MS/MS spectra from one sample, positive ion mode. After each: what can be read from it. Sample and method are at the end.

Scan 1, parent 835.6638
	[184.0724,100.0]
	[184.1098,3.0]
	[185.0760,16.2]
	[186.0770,3.9]
	[361.2660,5.1]
	[389.2985,3.7]
	[474.3672,3.6]
	[512.5106,4.1]
	[651.5247,4.2]
	[652.6012,5.3] [C44H78NO2+]
	[653.6062,3.2]
	[654.6067,3.2]
	[776.5925,8.1] [C44H84NNaO6P+ loss of C3H9N]
	[777.6002,4.1]
	[778.6050,3.4]
	[831.7401,4.6]
	[832.5936,4.1]
	[835.6611,11.8] [C47H93N2NaO6P+ (precursor)]
Interpretation: The ion is C47H93N2NaO6P+. Likely class: Sphingolipids. Estimated probability 0.95. It comes off at 10.3 min.

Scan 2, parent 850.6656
	[184.0729,100.0]
	[185.0749,5.2]
	[250.2522,8.8] [C17H32N+]
	[506.4918,10.4] [C33H64NO2+]
	[507.4932,5.2]
	[791.5917,5.0] [C47H84O7P+ loss of C3H9N]
	[848.6474,5.9]
	[850.6605,11.1] [C50H93NO7P+ (precursor)]
Interpretation: [M+H]+ of PC O-42:5, C50H92NO7P. Estimated probability 0.91. It comes off at 10.6 min.

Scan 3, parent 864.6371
	[146.9829,7.7]
	[184.0703,10.7]
	[184.0990,6.0]
	[252.2729,7.3]
	[256.2720,7.4]
	[264.2690,89.7]
	[265.2705,31.5]
	[282.2773,5.8]
	[283.2780,4.7]
	[284.2942,20.5] [C18H38NO+]
	[291.1222,4.7] [C16H19O5+]
	[302.3012,7.2]
	[490.5022,10.4]
	[502.4975,21.3] [C34H64NO+]
	[503.4910,7.4]
	[504.5175,5.1]
	[520.5089,84.7] [C34H66NO2+]
	[521.2980,4.9]
	[521.5092,38.9]
	[522.5228,77.0] [C34H68NO2+]
	[523.5281,41.8]
	[525.5333,4.6]
	[540.5339,100.0] [C34H70NO3+]
	[541.5438,29.5]
	[542.5403,12.0]
	[794.5972,16.5] [C42H84NO12+ loss of C4H6O]
	[844.6153,16.7]
	[845.6171,6.7]
Interpretation: Ion C46H90NO13+, likely [M+H]+ of C46H89NO13; structure open. Likely class: Sphingolipids. Estimated probability 0.96. It comes off at 12.3 min.

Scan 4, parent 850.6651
	[146.9769,4.6]
	[184.0726,100.0]
	[185.0732,6.4]
	[355.0639,3.2]
	[371.1006,4.4]
	[463.1852,3.1]
	[648.6233,3.1]
	[735.5291,3.5]
	[787.5508,6.5]
	[789.5775,11.9]
	[790.5734,3.8]
	[791.5947,6.5] [C47H84O7P+ loss of C3H9N]
	[792.5888,8.2] [C46H83NO7P+ loss of C4H10]
	[793.6035,3.2]
	[794.5664,3.2]
	[794.6113,6.4]
	[846.6669,4.0]
	[847.6344,3.0]
	[848.6418,9.2]
	[850.6647,17.7] [C50H93NO7P+ (precursor)]
Interpretation: Ion C50H93NO7P+, likely [M+H]+ of C50H92NO7P; structure open. Likely class: Glycerophospholipids. Estimated probability 0.93. It comes off at 12.8 min.

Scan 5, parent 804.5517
	[146.9818,14.6] [C2H5NaO4P+]
	[164.0074,11.8] [C2H8NNaO4P+]
	[184.0726,100.0]
	[185.0760,4.2]
	[599.5035,8.8] [C39H67O4+]
	[621.4843,34.4]
	[622.4875,15.5]
	[623.4957,4.9]
	[745.4746,25.4] [C41H71NaO8P+ loss of C3H9N]
	[746.4893,15.9]
	[760.5179,3.6]
	[800.5565,3.3]
	[802.5946,5.0]
	[804.5505,31.2] [C44H80NNaO8P+ (precursor)]
Interpretation: The ion is C44H80NNaO8P+. Likely class: Glycerophospholipids. Estimated probability 0.98. It comes off at 12.8 min.

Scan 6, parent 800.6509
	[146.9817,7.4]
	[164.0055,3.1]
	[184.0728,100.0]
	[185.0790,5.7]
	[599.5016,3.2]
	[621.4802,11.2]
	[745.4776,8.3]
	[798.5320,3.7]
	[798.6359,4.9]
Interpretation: Ion C46H91NO7P+, likely [M+H]+ of C46H90NO7P; structure open. Likely class: Glycerophospholipids. Estimated probability 0.93. It comes off at 13.0 min.

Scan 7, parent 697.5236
	[86.0990,4.5]
	[146.9812,20.2] [C2H5NaO4P+]
	[184.0729,4.2]
	[337.2740,17.0]
	[339.2905,3.1]
	[364.2590,3.7]
	[514.4582,100.0] [C32H61NNaO2+]
	[515.4612,29.5]
	[516.4591,8.4]
	[638.4516,78.4] [C34H66NNaO6P+ loss of C3H9N]
	[639.4539,34.6]
	[640.4530,7.6]
	[697.5280,41.9] [C37H75N2NaO6P+ (precursor)]
Interpretation: Ion C37H75N2NaO6P+, likely [M+Na]+ of C37H75N2O6P; structure open. Estimated probability 0.96. It comes off at 13.2 min.

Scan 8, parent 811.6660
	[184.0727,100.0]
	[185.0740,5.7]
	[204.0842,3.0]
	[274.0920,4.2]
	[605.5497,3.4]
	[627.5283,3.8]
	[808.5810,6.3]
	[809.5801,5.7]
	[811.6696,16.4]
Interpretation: [M+H]+ of SM 42:3;O2, C47H91N2O6P (rule-based lipid annotation). Only the total of carbons and double bonds is known. It comes off at 13.4 min.

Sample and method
Organism or sample type: Homo sapiens
Instrument: maXis
Preparation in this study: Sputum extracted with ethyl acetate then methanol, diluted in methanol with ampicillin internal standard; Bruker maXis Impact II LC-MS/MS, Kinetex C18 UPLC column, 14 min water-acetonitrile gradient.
Material: sputum
Extract: ethyl acetate and methanol
Method: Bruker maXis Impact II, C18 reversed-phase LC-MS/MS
Clinical group: cystic fibrosis
Project: Longitudinal CF Sputum Samples
